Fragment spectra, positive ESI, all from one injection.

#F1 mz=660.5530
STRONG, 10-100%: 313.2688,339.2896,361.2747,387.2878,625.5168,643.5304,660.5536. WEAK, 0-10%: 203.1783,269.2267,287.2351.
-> Level 3: DG 38:5 | C41H70O5 | [M+NH4]+. Sum composition; the individual chains are not resolved. RT 7.6 min.
Fragment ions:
- 660.5536 C41H74NO5+ precursor
- 643.5304 C41H71O5+ (loss of NH3)
- 625.5168 C41H69O4+ (loss of H2O + NH3)
- 387.2878 C25H39O3+
- 361.2747 C23H37O3+
- 339.2896 C21H39O3+
- 287.2351 C20H31O+
- 269.2267 C20H29+
- 203.1783 C15H23+

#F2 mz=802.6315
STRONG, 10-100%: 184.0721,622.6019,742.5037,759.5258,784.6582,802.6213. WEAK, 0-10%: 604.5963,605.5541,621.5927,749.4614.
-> phosphatidylcholine; PC 37:1; C45H88NO8P; [M+H]+. RT 7.6 min.
Fragment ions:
- 184.0721 C5H15NO4P+

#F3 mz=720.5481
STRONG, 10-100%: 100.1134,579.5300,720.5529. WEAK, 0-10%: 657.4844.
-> phosphatidylethanolamine; PE 34:0; C39H78NO8P; [M+H]+. Sum composition; the individual chains are not resolved. RT 7.6 min.
Fragment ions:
- 720.5529 C39H79NO8P+ precursor
- 657.4844 C37H70O7P+ (loss of C2H9NO)

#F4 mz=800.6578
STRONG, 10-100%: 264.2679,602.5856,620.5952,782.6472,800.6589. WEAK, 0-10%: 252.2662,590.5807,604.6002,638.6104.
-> C46H90NO9+; most likely C46H89NO9 as [M+H]+. No structure assigned. Estimated probability 1.00. RT 7.7 min.
Fragment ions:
- 800.6589 C46H90NO9+ precursor
- 782.6472 C46H88NO8+ (loss of H2O)
- 620.5952 C40H78NO3+ (loss of C6H12O6)
- 604.6002 C40H78NO2+ (loss of C6H12O7)
- 602.5856 C40H76NO2+ (loss of C6H14O7)
- 264.2679 C18H34N+

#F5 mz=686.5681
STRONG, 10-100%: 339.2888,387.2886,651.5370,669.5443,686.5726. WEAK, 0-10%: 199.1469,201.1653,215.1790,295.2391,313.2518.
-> Level 3: DG 18:1_22:5 | C43H72O5 | [M+NH4]+. RT 7.7 min.
Fragment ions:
- 686.5726 C43H76NO5+ precursor
- 669.5443 C43H73O5+ (loss of NH3)
- 651.5370 C43H71O4+ (loss of H2O + NH3)
- 387.2886 C25H39O3+
- 339.2888 C21H39O3+
- 313.2518 C22H33O+
- 215.1790 C16H23+
- 199.1469 C15H19+

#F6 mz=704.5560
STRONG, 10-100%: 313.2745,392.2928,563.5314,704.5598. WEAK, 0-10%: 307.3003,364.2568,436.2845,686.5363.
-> C39H79NO7P+; most likely C39H78NO7P as [M+H]+. No structure assigned. Likely class: Glycerophospholipids. Estimated probability 0.99. RT 7.7 min.
Fragment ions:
- 704.5598 C39H79NO7P+ precursor
- 436.2845 C21H43NO6P+
- 392.2928 C20H43NO4P+
- 313.2745 C19H37O3+
- 307.3003 C21H39O+

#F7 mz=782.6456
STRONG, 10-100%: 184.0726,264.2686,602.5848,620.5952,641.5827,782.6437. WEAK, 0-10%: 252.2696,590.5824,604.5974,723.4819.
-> Fragments are those of a hexosylceramide. Mass fits HexCer 18:1;O2/22:1, C46H87NO8, as [M+H]+. Co-elutes with F4, which gives this ion as a fragment: possibly formed in the source. RT 7.7 min.
Fragment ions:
- 782.6437 C46H88NO8+ precursor
- 641.5827 C43H77O3+ (loss of C3H11NO5)
- 620.5952 C40H78NO3+ (loss of C6H10O5)
- 604.5974 C44H76+•
- 602.5848 C40H76NO2+ (loss of C6H12O6)
- 264.2686 C18H34N+
- 252.2696 C17H34N+

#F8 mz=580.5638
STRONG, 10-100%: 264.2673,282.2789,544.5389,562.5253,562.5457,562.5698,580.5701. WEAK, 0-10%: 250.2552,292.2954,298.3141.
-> [M+H]+ of Cer 18:1;O2/19:0, C37H73NO3 (rule-based lipid annotation). Double-bond positions are not determined. RT 7.7 min.
Fragment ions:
- 580.5701 C37H74NO3+ precursor
- 282.2789 C18H36NO+
- 264.2673 C18H34N+

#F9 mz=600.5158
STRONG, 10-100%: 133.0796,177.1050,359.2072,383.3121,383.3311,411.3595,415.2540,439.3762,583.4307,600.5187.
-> Lipid: TG 32:0 (C35H66O6, [M+NH4]+). Sum composition; the individual chains are not resolved. RT 7.8 min.
Fragment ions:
- 600.5187 C35H70NO6+ precursor
- 439.3762 C27H51O4+ (loss of C8H19NO2)

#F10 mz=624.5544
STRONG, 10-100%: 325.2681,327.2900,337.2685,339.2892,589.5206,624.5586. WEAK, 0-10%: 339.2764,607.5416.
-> C38H74NO5+; most likely C38H70O5 as [M+NH4]+. No structure assigned. Estimated probability 0.98. RT 7.8 min.
Fragment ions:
- 624.5586 C38H74NO5+ precursor
- 589.5206 C38H69O4+ (loss of H2O + NH3)
- 339.2892 C21H39O3+
- 327.2900 C20H39O3+

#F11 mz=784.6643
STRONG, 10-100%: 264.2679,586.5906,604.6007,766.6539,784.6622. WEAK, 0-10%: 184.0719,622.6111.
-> C46H90NO8+; most likely C46H89NO8 as [M+H]+. No structure assigned. Estimated probability 1.00. RT 7.8 min.
Fragment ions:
- 784.6622 C46H90NO8+ precursor
- 766.6539 C46H88NO7+ (loss of H2O)
- 622.6111 C40H80NO3+ (loss of C6H10O5)
- 604.6007 C40H78NO2+ (loss of C6H12O6)
- 586.5906 C40H76NO+ (loss of C6H14O7)
- 264.2679 C18H34N+

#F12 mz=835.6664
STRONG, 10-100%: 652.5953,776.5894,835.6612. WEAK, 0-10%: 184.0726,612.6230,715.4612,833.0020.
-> [M+Na]+ of SM 42:2;O2, C47H93N2O6P. Estimated probability 0.95. RT 7.8 min.
Fragment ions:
- 835.6612 C47H93N2NaO6P+ precursor
- 776.5894 C44H84NNaO6P+ (loss of C3H9N)

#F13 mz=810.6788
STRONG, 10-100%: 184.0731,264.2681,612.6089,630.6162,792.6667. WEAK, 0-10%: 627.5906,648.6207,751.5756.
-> Composition C48H92NO8+; not identified further. Estimated probability 1.00. RT 7.9 min.
Fragment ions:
- 792.6667 C48H90NO7+ (loss of H2O)
- 630.6162 C42H80NO2+ (loss of C6H12O6)
- 612.6089 C42H78NO+ (loss of C6H14O7)
- 264.2681 C18H34N+
- 184.0731 C9H12O4+•

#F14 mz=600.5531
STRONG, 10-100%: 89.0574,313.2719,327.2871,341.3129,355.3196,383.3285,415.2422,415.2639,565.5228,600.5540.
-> Fragments are those of a diacylglycerol. Mass fits DG 16:0_17:0, C36H70O5, as [M+NH4]+. The spectrum gives chain length, not branching or attachment site. RT 8.0 min.
Fragment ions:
- 600.5540 C36H74NO5+ precursor
- 565.5228 C36H69O4+ (loss of H2O + NH3)
- 355.3196 C22H43O3+
- 313.2719 C19H37O3+

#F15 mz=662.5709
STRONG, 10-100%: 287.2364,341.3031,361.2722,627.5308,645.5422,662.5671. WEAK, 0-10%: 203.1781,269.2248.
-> Fragments are those of a diacylglycerol. Mass fits DG 18:0_20:4, C41H72O5, as [M+NH4]+. RT 8.1 min.
Fragment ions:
- 662.5671 C41H76NO5+ precursor
- 645.5422 C41H73O5+ (loss of NH3)
- 627.5308 C41H71O4+ (loss of H2O + NH3)
- 361.2722 C23H37O3+
- 341.3031 C21H41O3+
- 287.2364 C20H31O+
- 269.2248 C20H29+
- 203.1781 C15H23+

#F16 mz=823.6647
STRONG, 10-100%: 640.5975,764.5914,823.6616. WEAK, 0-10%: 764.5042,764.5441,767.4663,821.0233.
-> [M+Na]+ of SM 41:1;O2, C46H93N2O6P. Estimated probability 0.95. RT 8.1 min.
Fragment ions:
- 823.6616 C46H93N2NaO6P+ precursor
- 764.5914 C43H84NNaO6P+ (loss of C3H9N)

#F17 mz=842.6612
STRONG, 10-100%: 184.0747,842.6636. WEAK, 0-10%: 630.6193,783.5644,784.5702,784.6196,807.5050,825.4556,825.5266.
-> Fragments are those of a phosphatidylcholine. Mass fits PC 40:2, C48H92NO8P, as [M+H]+. RT 8.1 min.
Fragment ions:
- 842.6636 C48H93NO8P+ precursor
- 784.6196 C45H87NO7P+ (loss of C3H6O)
- 630.6193 C42H80NO2+
- 184.0747 C12H10NO+

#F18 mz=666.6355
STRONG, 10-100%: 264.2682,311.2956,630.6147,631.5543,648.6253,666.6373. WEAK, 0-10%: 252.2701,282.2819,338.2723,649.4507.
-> C42H84NO4+; most likely C42H83NO4 as [M+H]+. No structure assigned. Estimated probability 0.94. RT 8.2 min.
Fragment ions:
- 666.6373 C42H84NO4+ precursor
- 648.6253 C42H82NO3+ (loss of H2O)
- 630.6147 C42H80NO2+ (loss of 2 H2O)
- 311.2956 C20H39O2+
- 264.2682 C18H34N+
- 252.2701 C17H34N+

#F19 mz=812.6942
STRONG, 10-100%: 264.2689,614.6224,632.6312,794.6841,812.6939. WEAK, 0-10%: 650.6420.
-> C48H94NO8+; most likely C48H93NO8 as [M+H]+. No structure assigned. Estimated probability 1.00. RT 8.2 min.
Fragment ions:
- 812.6939 C48H94NO8+ precursor
- 794.6841 C48H92NO7+ (loss of H2O)
- 650.6420 C42H84NO3+ (loss of C6H10O5)
- 632.6312 C42H82NO2+ (loss of C6H12O6)
- 614.6224 C42H80NO+ (loss of C6H14O7)
- 264.2689 C18H34N+

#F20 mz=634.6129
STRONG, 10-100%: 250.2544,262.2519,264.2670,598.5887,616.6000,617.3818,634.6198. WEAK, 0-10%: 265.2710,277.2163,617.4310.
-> C41H80NO3+; most likely C41H79NO3 as [M+H]+. No structure assigned. Estimated probability 0.95. RT 8.3 min.
Fragment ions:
- 634.6198 C41H80NO3+ precursor
- 616.6000 C41H78NO2+ (loss of H2O)
- 598.5887 C41H76NO+ (loss of 2 H2O)
- 277.2163 C18H29O2+
- 264.2670 C18H34N+
- 262.2519 C18H32N+
- 250.2544 C17H32N+

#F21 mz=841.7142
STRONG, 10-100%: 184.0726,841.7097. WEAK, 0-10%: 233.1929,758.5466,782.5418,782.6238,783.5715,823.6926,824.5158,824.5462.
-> Fragments are those of a sphingomyelin. Mass fits SM 44:2;O2, C49H97N2O6P, as [M+H]+. Only the total of carbons and double bonds is known. RT 8.4 min.
Fragment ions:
- 841.7097 C49H98N2O6P+ precursor
- 184.0726 C5H15NO4P+

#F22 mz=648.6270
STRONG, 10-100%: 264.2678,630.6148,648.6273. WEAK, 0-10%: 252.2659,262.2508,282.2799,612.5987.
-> Composition C42H82NO3+; not identified further. Estimated probability 1.00. RT 8.5 min.
Fragment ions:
- 648.6273 C42H82NO3+ precursor
- 630.6148 C42H80NO2+ (loss of H2O)
- 282.2799 C18H36NO+
- 264.2678 C18H34N+

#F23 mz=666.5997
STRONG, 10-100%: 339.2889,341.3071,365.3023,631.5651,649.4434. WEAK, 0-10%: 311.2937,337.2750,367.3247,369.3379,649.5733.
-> C41H80NO5+; most likely C41H76O5 as [M+NH4]+. No structure assigned. Estimated probability 0.98. RT 8.5 min.
Fragment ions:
- 649.5733 C41H77O5+ (loss of NH3)
- 631.5651 C41H75O4+ (loss of H2O + NH3)
- 369.3379 C23H45O3+
- 339.2889 C21H39O3+
- 337.2750 C21H37O3+

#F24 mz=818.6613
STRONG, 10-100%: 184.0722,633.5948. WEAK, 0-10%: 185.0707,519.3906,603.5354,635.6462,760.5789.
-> [M+H]+ of PC 38:0, C46H92NO8P (rule-based lipid annotation). Only the total of carbons and double bonds is known. RT 8.6 min.
Fragment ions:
- 184.0722 C5H15NO4P+

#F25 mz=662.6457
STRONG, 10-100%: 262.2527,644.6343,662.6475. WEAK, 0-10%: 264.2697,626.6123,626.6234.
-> C43H84NO3+; most likely C43H83NO3 as [M+H]+. No structure assigned. Estimated probability 0.98. RT 8.7 min.
Fragment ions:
- 662.6475 C43H84NO3+ precursor
- 644.6343 C43H82NO2+ (loss of H2O)
- 626.6234 C43H80NO+ (loss of 2 H2O)
- 264.2697 C18H34N+
- 262.2527 C18H32N+

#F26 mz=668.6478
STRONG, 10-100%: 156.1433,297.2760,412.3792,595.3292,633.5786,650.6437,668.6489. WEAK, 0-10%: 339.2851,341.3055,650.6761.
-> No annotation. RT 8.7 min.

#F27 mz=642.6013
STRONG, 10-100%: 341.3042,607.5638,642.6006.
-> diacylglycerol; DG 18:0_18:0; C39H76O5; [M+NH4]+. RT 8.8 min.
Fragment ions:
- 642.6006 C39H80NO5+ precursor
- 607.5638 C39H75O4+ (loss of H2O + NH3)
- 341.3042 C21H41O3+

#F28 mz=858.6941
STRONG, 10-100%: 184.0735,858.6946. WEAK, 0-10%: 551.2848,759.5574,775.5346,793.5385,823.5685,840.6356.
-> PC 41:1, C49H96NO8P, [M+H]+; phosphatidylcholine by its class-specific fragments. RT 8.9 min.
Fragment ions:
- 858.6946 C49H97NO8P+ precursor
- 184.0735 C5H15NO4P+

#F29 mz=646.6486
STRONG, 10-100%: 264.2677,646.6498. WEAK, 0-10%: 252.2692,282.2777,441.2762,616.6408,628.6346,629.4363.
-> ceramide; Cer 18:1;O2/25:0; C43H85NO3; [M+H-H2O]+. Double-bond positions are not determined. RT 9.0 min.
Fragment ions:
- 646.6498 C43H84NO2+ precursor
- 616.6408 C42H82NO+ (loss of CH2O)
- 282.2777 C18H36NO+
- 264.2677 C18H34N+
- 252.2692 C17H34N+

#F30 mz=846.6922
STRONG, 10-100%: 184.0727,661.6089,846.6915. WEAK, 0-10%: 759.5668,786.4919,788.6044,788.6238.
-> Fragments are those of a phosphatidylcholine. Mass fits PC 40:0, C48H96NO8P, as [M+H]+. Sum composition; the individual chains are not resolved. RT 9.1 min.
Fragment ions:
- 846.6915 C48H97NO8P+ precursor
- 661.6089 C43H81O4+ (loss of C5H16NO4P)
- 184.0727 C5H15NO4P+

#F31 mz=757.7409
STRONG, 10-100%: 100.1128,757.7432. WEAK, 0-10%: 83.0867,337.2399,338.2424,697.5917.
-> Unknown. RT 9.1 min.

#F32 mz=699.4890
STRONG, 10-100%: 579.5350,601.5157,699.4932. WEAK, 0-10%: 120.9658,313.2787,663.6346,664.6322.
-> C37H73NaO8P+; most likely C37H73O8P as [M+Na]+. No structure assigned. Estimated probability 0.90. RT 9.6 min.
Fragment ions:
- 699.4932 C37H73NaO8P+ precursor
- 601.5157 C37H70NaO4+ (loss of H3PO4)
- 579.5350 C35H72NaO4+ (loss of C2HO4P)

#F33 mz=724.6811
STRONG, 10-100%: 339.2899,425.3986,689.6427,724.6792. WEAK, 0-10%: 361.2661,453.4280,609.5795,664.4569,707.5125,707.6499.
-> Fragments are those of a diacylglycerol. Mass fits DG 18:1_24:0, C45H86O5, as [M+NH4]+. RT 9.6 min.
Fragment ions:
- 724.6792 C45H90NO5+ precursor
- 689.6427 C45H85O4+ (loss of H2O + NH3)
- 609.5795 C39H77O4+ (loss of C6H13NO)
- 425.3986 C27H53O3+
- 339.2899 C21H39O3+

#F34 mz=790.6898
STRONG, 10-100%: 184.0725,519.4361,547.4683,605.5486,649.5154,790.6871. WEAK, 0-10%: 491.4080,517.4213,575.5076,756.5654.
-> Level 3: TG 46:3 | C49H88O6 | [M+NH4]+. RT 9.7 min.
Fragment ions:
- 790.6871 C49H92NO6+ precursor
- 605.5486 C39H73O4+ (loss of C10H19NO2)
- 575.5076 C37H67O4+
- 491.4080 C31H55O4+

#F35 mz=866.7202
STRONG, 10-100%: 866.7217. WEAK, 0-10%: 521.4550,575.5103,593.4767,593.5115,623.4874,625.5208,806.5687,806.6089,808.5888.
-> Composition C55H96NO6+; not identified further. Likely class: Glycerolipids. Estimated probability 0.94. RT 9.8 min.
Fragment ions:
- 866.7217 C55H96NO6+ precursor
- 625.5208 C41H69O4+
- 623.4874 C40H65NO4+•
- 593.5115 C37H69O5+
- 593.4767 C36H65O6+
- 521.4550 C33H61O4+

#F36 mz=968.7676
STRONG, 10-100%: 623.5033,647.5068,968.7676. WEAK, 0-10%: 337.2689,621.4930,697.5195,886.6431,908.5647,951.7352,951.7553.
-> Composition C63H102NO6+; not identified further. Estimated probability 0.98. RT 9.8 min.
Fragment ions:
- 968.7676 C63H102NO6+ precursor
- 697.5195 C47H69O4+
- 623.5033 C41H67O4+

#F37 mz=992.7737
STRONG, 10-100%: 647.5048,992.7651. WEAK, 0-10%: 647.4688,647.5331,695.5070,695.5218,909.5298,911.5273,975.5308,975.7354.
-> The ion is best explained as C65H102NO6+. RT 9.8 min.
Fragment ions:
- 992.7651 C65H102NO6+ precursor
- 695.5218 C44H71O6+
- 695.5070 C47H67O4+
- 647.5048 C43H67O4+
- 647.4688 C42H63O5+

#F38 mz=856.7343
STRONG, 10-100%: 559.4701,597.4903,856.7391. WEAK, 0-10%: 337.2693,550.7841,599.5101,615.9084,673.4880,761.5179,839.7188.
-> Composition C54H98NO6+; not identified further. Estimated probability 1.00. RT 9.9 min.
Fragment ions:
- 856.7391 C54H98NO6+ precursor
- 597.4903 C39H65O4+
- 559.4701 C36H63O4+

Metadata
Source: Rattus norvegicus
Material: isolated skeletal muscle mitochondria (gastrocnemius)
Strain: low capacity runner (LCR)
Treatment: rest (no exercise)
Method: positive mode
Data set: Metabolomics Workbench ST000671 - GNPS - LCR/HCR rat mitochondrial study
